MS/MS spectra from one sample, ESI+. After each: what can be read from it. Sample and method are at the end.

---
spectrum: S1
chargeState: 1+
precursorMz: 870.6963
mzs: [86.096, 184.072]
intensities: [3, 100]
Likely formula C50H96NO8P ([M+H]+, ion C50H97NO8P+). Class: Glycerophospholipids. Estimated probability 0.98. It comes off at 15.6 min. Collision energy 27.
Peaks: 184.072 C5H15NO4P+

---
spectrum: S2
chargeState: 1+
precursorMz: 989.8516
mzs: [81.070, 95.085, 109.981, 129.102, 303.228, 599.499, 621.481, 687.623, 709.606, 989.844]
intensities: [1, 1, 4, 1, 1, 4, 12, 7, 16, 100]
Likely formula C63H114O6 ([M+Na]+, ion C63H114NaO6+). Estimated probability 0.97. It comes off at 15.8 min. Collision energy 27.
Peaks: 989.844 precursor | 621.481 C39H66NaO4+ | 95.085 C7H11+ | 81.070 C6H9+

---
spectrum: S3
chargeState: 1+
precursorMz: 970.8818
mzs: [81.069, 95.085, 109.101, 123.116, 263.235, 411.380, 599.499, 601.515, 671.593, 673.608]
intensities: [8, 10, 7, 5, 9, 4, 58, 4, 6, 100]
[M+NH4]+ of TG 59:4, C62H112O6 (rule-based lipid annotation). It comes off at 15.6 min. Collision energy 27.
Peaks: 673.608 C44H81O4+ | 671.593 C44H79O4+ | 601.515 C39H69O4+ | 599.499 C39H67O4+ | 411.380 C26H51O3+ | 263.235 C18H31O+ | 123.116 C9H15+ | 109.101 C8H13+ | 95.085 C7H11+ | 81.069 C6H9+

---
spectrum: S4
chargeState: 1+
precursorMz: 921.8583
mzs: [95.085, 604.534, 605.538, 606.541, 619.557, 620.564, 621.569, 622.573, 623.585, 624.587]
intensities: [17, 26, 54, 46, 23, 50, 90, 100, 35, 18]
Ion formula C57H113N2O6+; adduct and structure open. Another ion of the same compound would help confirm this. Estimated probability 0.98. It comes off at 15.6 min. Collision energy 27.
Peaks: 624.587 C39H78NO4+ | 622.573 C39H76NO4+ | 606.541 C38H72NO4+ | 605.538 C34H73N2O6+ | 95.085 C7H11+

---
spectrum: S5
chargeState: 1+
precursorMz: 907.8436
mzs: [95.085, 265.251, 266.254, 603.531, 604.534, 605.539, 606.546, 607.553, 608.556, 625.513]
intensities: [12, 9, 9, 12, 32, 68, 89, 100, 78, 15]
Ion formula C56H111N2O6+; adduct and structure open. Another ion of the same compound would help confirm this. Estimated probability 0.97. It comes off at 15.4 min. Collision energy 27.
Peaks: 625.513 C36H69N2O6+ | 608.556 C38H74NO4+ | 606.546 C38H72NO4+ | 605.539 C34H73N2O6+ | 603.531 C34H71N2O6+ | 265.251 C18H33O+ | 95.085 C7H11+

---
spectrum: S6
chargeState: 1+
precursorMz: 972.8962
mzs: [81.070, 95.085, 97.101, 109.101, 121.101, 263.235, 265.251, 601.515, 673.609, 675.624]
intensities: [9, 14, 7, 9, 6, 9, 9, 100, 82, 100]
[M+NH4]+ of TG 59:3, C62H114O6 (rule-based lipid annotation). It comes off at 15.8 min. Collision energy 27.
Peaks: 675.624 C44H83O4+ | 673.609 C44H81O4+ | 601.515 C39H69O4+ | 265.251 C18H33O+ | 263.235 C18H31O+ | 121.101 C9H13+ | 109.101 C8H13+ | 97.101 C7H13+ | 95.085 C7H11+ | 81.070 C6H9+

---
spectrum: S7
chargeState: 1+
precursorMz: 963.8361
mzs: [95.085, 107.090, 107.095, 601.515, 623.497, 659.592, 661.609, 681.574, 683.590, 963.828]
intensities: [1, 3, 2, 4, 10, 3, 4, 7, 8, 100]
Likely formula C61H112O6 ([M+Na]+, ion C61H112NaO6+). Class: Glycerolipids. Estimated probability 0.98. It comes off at 15.8 min. Collision energy 27.
Peaks: 963.828 precursor | 623.497 C39H68NaO4+ | 95.085 C7H11+

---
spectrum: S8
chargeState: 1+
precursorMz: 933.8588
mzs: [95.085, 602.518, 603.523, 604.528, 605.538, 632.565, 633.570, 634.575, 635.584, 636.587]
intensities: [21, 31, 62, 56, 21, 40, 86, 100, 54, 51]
Ion formula C58H113N2O6+; adduct and structure open. Another ion of the same compound would help confirm this. Estimated probability 0.98. It comes off at 15.4 min. Collision energy 27.
Peaks: 636.587 C40H78NO4+ | 634.575 C40H76NO4+ | 633.570 C36H77N2O6+ | 605.538 C34H73N2O6+ | 604.528 C38H70NO4+ | 603.523 C34H71N2O6+ | 95.085 C7H11+

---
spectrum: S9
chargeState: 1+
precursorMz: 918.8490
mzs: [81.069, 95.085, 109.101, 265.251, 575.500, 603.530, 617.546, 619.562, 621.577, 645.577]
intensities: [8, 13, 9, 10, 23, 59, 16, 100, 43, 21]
Lipid: TG 55:2 (C58H108O6, [M+NH4]+). It comes off at 15.7 min. Collision energy 27.
Peaks: 645.577 C42H77O4+ | 621.577 C40H77O4+ | 619.562 C40H75O4+ | 617.546 C40H73O4+ | 603.530 C39H71O4+ | 575.500 C37H67O4+ | 265.251 C18H33O+ | 109.101 C8H13+ | 95.085 C7H11+ | 81.069 C6H9+

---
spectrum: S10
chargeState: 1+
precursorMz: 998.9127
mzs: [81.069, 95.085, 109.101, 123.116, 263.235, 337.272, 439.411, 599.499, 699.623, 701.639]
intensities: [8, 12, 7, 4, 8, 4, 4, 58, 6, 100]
triacylglycerol; TG 61:4; C64H116O6; [M+NH4]+. It comes off at 15.9 min. Collision energy 27.
Peaks: 701.639 C46H85O4+ | 699.623 C46H83O4+ | 599.499 C39H67O4+ | 439.411 C28H55O3+ | 337.272 C21H37O3+ | 263.235 C18H31O+ | 123.116 C9H15+ | 109.101 C8H13+ | 95.085 C7H11+ | 81.069 C6H9+

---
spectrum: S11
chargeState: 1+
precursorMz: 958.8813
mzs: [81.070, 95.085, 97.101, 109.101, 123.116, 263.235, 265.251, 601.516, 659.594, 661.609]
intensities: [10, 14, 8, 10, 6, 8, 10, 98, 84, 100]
triacylglycerol; TG 58:3; C61H112O6; [M+NH4]+. It comes off at 15.8 min. Collision energy 27.
Peaks: 661.609 C43H81O4+ | 659.594 C43H79O4+ | 601.516 C39H69O4+ | 265.251 C18H33O+ | 263.235 C18H31O+ | 123.116 C9H15+ | 109.101 C8H13+ | 97.101 C7H13+ | 95.085 C7H11+ | 81.070 C6H9+

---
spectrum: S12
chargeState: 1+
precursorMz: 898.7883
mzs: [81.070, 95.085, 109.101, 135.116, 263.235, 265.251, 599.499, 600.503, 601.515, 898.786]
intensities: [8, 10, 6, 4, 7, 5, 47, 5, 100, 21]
Likely formula C57H100O6 ([M+NH4]+, ion C57H104NO6+). Class: Glycerolipids. Estimated probability 0.97. It comes off at 15.8 min. Collision energy 27.
Peaks: 898.786 precursor | 601.515 C39H69O4+ | 599.499 C39H67O4+ | 265.251 C18H33O+ | 263.235 C18H31O+ | 135.116 C10H15+ | 109.101 C8H13+ | 95.085 C7H11+ | 81.070 C6H9+

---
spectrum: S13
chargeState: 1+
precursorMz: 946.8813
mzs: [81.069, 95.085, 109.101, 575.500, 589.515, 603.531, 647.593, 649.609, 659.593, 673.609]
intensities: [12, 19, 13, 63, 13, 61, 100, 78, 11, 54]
triacylglycerol; TG 57:2; C60H112O6; [M+NH4]+. It comes off at 15.8 min. Collision energy 27.
Peaks: 673.609 C44H81O4+ | 659.593 C43H79O4+ | 649.609 C42H81O4+ | 647.593 C42H79O4+ | 603.531 C39H71O4+ | 589.515 C38H69O4+ | 575.500 C37H67O4+ | 109.101 C8H13+ | 95.085 C7H11+ | 81.069 C6H9+

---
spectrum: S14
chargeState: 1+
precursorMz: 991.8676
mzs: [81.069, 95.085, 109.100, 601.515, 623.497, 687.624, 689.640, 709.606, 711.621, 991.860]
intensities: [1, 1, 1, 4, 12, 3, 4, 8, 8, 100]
Likely formula C63H116O6 ([M+Na]+, ion C63H116NaO6+). Estimated probability 0.98. It comes off at 16.0 min. Collision energy 27.
Peaks: 991.860 precursor | 623.497 C39H68NaO4+ | 109.100 C8H13+ | 95.085 C7H11+ | 81.069 C6H9+

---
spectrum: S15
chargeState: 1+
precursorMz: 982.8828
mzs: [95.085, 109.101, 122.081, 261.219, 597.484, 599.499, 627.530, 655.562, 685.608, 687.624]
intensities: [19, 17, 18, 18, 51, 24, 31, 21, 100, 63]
triacylglycerol; TG 60:5; C63H112O6; [M+NH4]+. It comes off at 15.5 min. Collision energy 27.
Peaks: 687.624 C45H83O4+ | 685.608 C45H81O4+ | 655.562 C43H75O4+ | 627.530 C41H71O4+ | 599.499 C39H67O4+ | 597.484 C39H65O4+ | 261.219 C18H29O+ | 122.081 C4H12NO3+ | 109.101 C8H13+ | 95.085 C7H11+

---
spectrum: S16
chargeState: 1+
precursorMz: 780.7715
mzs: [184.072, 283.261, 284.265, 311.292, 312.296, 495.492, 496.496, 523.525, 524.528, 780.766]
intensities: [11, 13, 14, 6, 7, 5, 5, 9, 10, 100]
No confident match or formula. It comes off at 15.5 min. Collision energy 27.

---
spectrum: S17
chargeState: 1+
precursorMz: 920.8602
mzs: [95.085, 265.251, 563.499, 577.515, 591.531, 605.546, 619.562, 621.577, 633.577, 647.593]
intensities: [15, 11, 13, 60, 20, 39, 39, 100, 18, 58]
Level 3: TG 55:1 | C58H110O6 | [M+NH4]+. Only the total of carbons and double bonds is known. It comes off at 15.8 min. Collision energy 27.
Peaks: 647.593 C42H79O4+ | 633.577 C41H77O4+ | 621.577 C40H77O4+ | 619.562 C40H75O4+ | 605.546 C39H73O4+ | 591.531 C38H71O4+ | 577.515 C37H69O4+ | 563.499 C36H67O4+ | 265.251 C18H33O+ | 95.085 C7H11+

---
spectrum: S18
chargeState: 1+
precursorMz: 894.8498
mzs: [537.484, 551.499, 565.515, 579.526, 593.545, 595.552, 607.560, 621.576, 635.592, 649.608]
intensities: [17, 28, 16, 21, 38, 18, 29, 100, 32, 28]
[M+NH4]+ of TG 53:0, C56H108O6 (rule-based lipid annotation). It comes off at 15.9 min. Collision energy 27.
Peaks: 649.608 C42H81O4+ | 635.592 C41H79O4+ | 621.576 C40H77O4+ | 607.560 C39H75O4+ | 593.545 C38H73O4+ | 565.515 C36H69O4+ | 551.499 C35H67O4+ | 537.484 C34H65O4+

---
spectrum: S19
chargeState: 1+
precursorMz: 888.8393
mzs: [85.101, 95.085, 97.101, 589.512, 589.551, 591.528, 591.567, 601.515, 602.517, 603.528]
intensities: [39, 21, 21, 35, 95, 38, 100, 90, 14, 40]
Tentative composition C57H110NO5+. It comes off at 15.6 min. Collision energy 27.
Peaks: 603.528 C39H71O4+ | 591.567 C39H75O3+ | 591.528 C38H71O4+ | 589.551 C39H73O3+ | 589.512 C38H69O4+ | 97.101 C7H13+ | 95.085 C7H11+ | 85.101 C6H13+

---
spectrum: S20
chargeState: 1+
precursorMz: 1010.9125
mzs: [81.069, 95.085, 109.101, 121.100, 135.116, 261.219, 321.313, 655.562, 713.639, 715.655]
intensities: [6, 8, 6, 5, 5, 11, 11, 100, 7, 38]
triacylglycerol; TG 62:5; C65H116O6; [M+NH4]+. It comes off at 15.7 min. Collision energy 27.
Peaks: 715.655 C47H87O4+ | 713.639 C47H85O4+ | 655.562 C43H75O4+ | 321.313 C22H41O+ | 261.219 C18H29O+ | 135.116 C10H15+ | 121.100 C9H13+ | 109.101 C8H13+ | 95.085 C7H11+ | 81.069 C6H9+

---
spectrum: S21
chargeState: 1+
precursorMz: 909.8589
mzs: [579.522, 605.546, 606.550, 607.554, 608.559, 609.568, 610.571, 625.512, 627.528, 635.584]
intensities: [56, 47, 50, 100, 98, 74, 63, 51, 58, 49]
Ion formula C56H113N2O6+; adduct and structure open. Another ion of the same compound would help confirm this. Estimated probability 0.98. It comes off at 15.7 min. Collision energy 27.
Peaks: 627.528 C36H71N2O6+ | 610.571 C38H76NO4+ | 608.559 C38H74NO4+ | 605.546 C34H73N2O6+

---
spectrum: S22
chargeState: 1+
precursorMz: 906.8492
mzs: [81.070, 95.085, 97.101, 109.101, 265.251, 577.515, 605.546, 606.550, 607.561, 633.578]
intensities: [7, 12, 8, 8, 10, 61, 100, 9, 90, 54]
triacylglycerol; TG 54:1; C57H108O6; [M+NH4]+. It comes off at 15.8 min. Collision energy 27.
Peaks: 633.578 C41H77O4+ | 607.561 C39H75O4+ | 605.546 C39H73O4+ | 577.515 C37H69O4+ | 265.251 C18H33O+ | 109.101 C8H13+ | 97.101 C7H13+ | 95.085 C7H11+ | 81.070 C6H9+

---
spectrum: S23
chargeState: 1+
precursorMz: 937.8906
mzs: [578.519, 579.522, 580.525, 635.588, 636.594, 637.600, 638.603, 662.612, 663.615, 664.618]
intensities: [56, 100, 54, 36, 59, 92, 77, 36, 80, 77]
Ion formula C58H117N2O6+; adduct and structure open. Another ion of the same compound would help confirm this. Estimated probability 0.97. It comes off at 16.0 min. Collision energy 27.
Peaks: 664.618 C42H82NO4+ | 638.603 C40H80NO4+ | 636.594 C40H78NO4+ | 580.525 C36H70NO4+

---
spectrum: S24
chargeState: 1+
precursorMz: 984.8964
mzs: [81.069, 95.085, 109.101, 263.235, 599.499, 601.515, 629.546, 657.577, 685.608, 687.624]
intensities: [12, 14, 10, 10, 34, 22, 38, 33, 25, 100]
Lipid: TG 60:4 (C63H114O6, [M+NH4]+). It comes off at 15.7 min. Collision energy 27.
Peaks: 687.624 C45H83O4+ | 685.608 C45H81O4+ | 657.577 C43H77O4+ | 629.546 C41H73O4+ | 601.515 C39H69O4+ | 599.499 C39H67O4+ | 263.235 C18H31O+ | 109.101 C8H13+ | 95.085 C7H11+ | 81.069 C6H9+

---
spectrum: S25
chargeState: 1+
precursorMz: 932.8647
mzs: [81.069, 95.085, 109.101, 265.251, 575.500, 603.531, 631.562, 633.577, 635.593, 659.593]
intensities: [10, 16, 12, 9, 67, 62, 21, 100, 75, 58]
triacylglycerol; TG 56:2; C59H110O6; [M+NH4]+. It comes off at 15.7 min. Collision energy 27.
Peaks: 659.593 C43H79O4+ | 635.593 C41H79O4+ | 633.577 C41H77O4+ | 631.562 C41H75O4+ | 603.531 C39H71O4+ | 575.500 C37H67O4+ | 265.251 C18H33O+ | 109.101 C8H13+ | 95.085 C7H11+ | 81.069 C6H9+

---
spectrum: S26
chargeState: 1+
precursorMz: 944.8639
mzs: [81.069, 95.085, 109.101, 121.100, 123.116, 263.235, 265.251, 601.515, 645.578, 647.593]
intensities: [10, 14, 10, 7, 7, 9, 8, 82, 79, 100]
triacylglycerol; TG 57:3; C60H110O6; [M+NH4]+. It comes off at 15.5 min. Collision energy 27.
Peaks: 647.593 C42H79O4+ | 645.578 C42H77O4+ | 601.515 C39H69O4+ | 265.251 C18H33O+ | 263.235 C18H31O+ | 123.116 C9H15+ | 121.100 C9H13+ | 109.101 C8H13+ | 95.085 C7H11+ | 81.069 C6H9+

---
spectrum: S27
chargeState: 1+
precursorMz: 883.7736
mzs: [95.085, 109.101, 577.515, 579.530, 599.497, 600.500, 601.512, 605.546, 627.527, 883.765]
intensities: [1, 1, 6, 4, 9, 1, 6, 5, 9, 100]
Likely formula C55H104O6 ([M+Na]+, ion C55H104NaO6+). Class: Glycerolipids. Estimated probability 0.98. It comes off at 15.6 min. Collision energy 27.
Peaks: 883.765 precursor | 627.527 C39H72NaO4+ | 599.497 C37H68NaO4+ | 109.101 C8H13+ | 95.085 C7H11+

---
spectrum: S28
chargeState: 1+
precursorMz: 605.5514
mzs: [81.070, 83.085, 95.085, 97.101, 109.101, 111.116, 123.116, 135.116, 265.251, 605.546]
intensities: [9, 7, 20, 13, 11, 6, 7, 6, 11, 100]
Likely formula C39H74O5 ([M+H-H2O]+, ion C39H73O4+). Class: Glycerolipids. Estimated probability 0.94. It comes off at 15.5 min. Collision energy 27.
Peaks: 605.546 precursor | 265.251 C18H33O+ | 135.116 C10H15+ | 123.116 C9H15+ | 111.116 C8H15+ | 109.101 C8H13+ | 97.101 C7H13+ | 95.085 C7H11+ | 83.085 C6H11+ | 81.070 C6H9+

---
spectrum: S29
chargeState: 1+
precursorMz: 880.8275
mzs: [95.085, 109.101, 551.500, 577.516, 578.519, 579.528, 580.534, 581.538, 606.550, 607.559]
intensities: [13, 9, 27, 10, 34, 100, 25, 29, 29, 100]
Precursor ion composition C55H110NO6+; no structure assigned. It comes off at 15.8 min. Collision energy 27.
Peaks: 607.559 C39H75O4+ | 579.528 C37H71O4+ | 551.500 C35H67O4+ | 109.101 C8H13+ | 95.085 C7H11+

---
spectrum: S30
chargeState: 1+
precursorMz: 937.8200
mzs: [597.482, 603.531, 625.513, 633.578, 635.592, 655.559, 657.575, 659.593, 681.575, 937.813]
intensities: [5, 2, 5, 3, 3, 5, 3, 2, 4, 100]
Likely formula C59H110O6 ([M+Na]+, ion C59H110NaO6+). Class: Glycerolipids. Estimated probability 0.98. It comes off at 15.8 min. Collision energy 27.
Peaks: 937.813 precursor | 681.575 C43H78NaO4+ | 625.513 C39H70NaO4+ | 597.482 C37H66NaO4+

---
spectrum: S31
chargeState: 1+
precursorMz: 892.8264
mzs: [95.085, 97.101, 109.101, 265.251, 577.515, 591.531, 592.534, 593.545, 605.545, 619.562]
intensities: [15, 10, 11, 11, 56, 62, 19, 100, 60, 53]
Likely formula C56H106O6 ([M+NH4]+, ion C56H110NO6+). Class: Glycerolipids. Estimated probability 0.98. It comes off at 15.5 min. Collision energy 27.
Peaks: 619.562 C40H75O4+ | 605.545 C39H73O4+ | 593.545 C38H73O4+ | 591.531 C38H71O4+ | 577.515 C37H69O4+ | 265.251 C18H33O+ | 109.101 C8H13+ | 97.101 C7H13+ | 95.085 C7H11+

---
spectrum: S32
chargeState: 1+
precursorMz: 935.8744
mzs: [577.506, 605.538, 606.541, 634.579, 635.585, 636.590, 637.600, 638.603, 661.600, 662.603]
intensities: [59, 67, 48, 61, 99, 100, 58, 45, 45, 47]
Ion formula C58H115N2O6+; adduct and structure open. Another ion of the same compound would help confirm this. Estimated probability 0.98. It comes off at 15.7 min. Collision energy 27.
Peaks: 662.603 C42H80NO4+ | 661.600 C38H81N2O6+ | 638.603 C40H80NO4+ | 636.590 C40H78NO4+ | 606.541 C38H72NO4+

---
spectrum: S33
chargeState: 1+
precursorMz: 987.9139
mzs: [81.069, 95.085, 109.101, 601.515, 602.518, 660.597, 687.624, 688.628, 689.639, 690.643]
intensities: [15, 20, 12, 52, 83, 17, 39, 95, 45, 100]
Ion formula C62H119N2O6+; adduct and structure open. Another ion of the same compound would help confirm this. Estimated probability 0.95. It comes off at 15.9 min. Collision energy 27.
Peaks: 109.101 C8H13+ | 95.085 C7H11+ | 81.069 C6H9+

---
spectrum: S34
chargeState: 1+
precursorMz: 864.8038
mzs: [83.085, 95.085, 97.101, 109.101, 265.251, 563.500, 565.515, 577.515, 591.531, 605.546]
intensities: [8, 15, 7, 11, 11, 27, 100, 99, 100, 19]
Level 3: TG 51:1 | C54H102O6 | [M+NH4]+. It comes off at 15.6 min. Collision energy 27.
Peaks: 605.546 C39H73O4+ | 591.531 C38H71O4+ | 577.515 C37H69O4+ | 565.515 C36H69O4+ | 563.500 C36H67O4+ | 265.251 C18H33O+ | 109.101 C8H13+ | 97.101 C7H13+ | 95.085 C7H11+ | 83.085 C6H11+

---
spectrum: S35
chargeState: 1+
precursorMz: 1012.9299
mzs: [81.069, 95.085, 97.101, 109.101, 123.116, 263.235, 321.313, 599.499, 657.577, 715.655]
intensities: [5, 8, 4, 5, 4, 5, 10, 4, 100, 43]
Level 3: TG 62:4 | C65H118O6 | [M+NH4]+. Only the total of carbons and double bonds is known. It comes off at 15.9 min. Collision energy 27.
Peaks: 715.655 C47H87O4+ | 657.577 C43H77O4+ | 321.313 C22H41O+ | 263.235 C18H31O+ | 109.101 C8H13+ | 97.101 C7H13+ | 95.085 C7H11+ | 81.069 C6H9+

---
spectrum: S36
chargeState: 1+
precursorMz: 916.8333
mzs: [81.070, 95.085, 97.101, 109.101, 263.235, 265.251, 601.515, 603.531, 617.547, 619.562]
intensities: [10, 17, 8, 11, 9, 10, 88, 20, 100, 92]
Lipid: TG 55:3 (C58H106O6, [M+NH4]+). It comes off at 15.4 min. Collision energy 27.
Peaks: 619.562 C40H75O4+ | 617.547 C40H73O4+ | 603.531 C39H71O4+ | 601.515 C39H69O4+ | 265.251 C18H33O+ | 263.235 C18H31O+ | 109.101 C8H13+ | 97.101 C7H13+ | 95.085 C7H11+ | 81.070 C6H9+

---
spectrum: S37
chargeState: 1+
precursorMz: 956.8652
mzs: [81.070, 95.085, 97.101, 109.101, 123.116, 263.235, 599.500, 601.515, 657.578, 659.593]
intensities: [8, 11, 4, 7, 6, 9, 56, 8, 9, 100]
triacylglycerol; TG 58:4; C61H110O6; [M+NH4]+. It comes off at 15.6 min. Collision energy 27.
Peaks: 659.593 C43H79O4+ | 657.578 C43H77O4+ | 601.515 C39H69O4+ | 599.500 C39H67O4+ | 263.235 C18H31O+ | 123.116 C9H15+ | 109.101 C8H13+ | 95.085 C7H11+ | 81.070 C6H9+

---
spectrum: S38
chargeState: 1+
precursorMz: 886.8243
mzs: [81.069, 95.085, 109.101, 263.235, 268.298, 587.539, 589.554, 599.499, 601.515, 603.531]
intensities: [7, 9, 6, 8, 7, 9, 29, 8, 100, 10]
Likely formula C57H104O5 ([M+NH4]+, ion C57H108NO5+). Class: Glycerolipids. Estimated probability 0.96. It comes off at 15.5 min. Collision energy 27.
Peaks: 603.531 C39H71O4+ | 601.515 C39H69O4+ | 589.554 C39H73O3+ | 587.539 C39H71O3+ | 268.298 C18H38N+ | 263.235 C18H31O+ | 109.101 C8H13+ | 95.085 C7H11+ | 81.069 C6H9+

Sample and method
Organism or sample type: Helicoverpa armigera
MS platform: Thermo Fusion Tribrid Orbitrap
Material: whole larvae
Time: early response (0.5-6 h)
Method: positive mode
Treatment: artificial diet with rCanPI-7 protease inhibitor
Medium: artificial diet
Sample: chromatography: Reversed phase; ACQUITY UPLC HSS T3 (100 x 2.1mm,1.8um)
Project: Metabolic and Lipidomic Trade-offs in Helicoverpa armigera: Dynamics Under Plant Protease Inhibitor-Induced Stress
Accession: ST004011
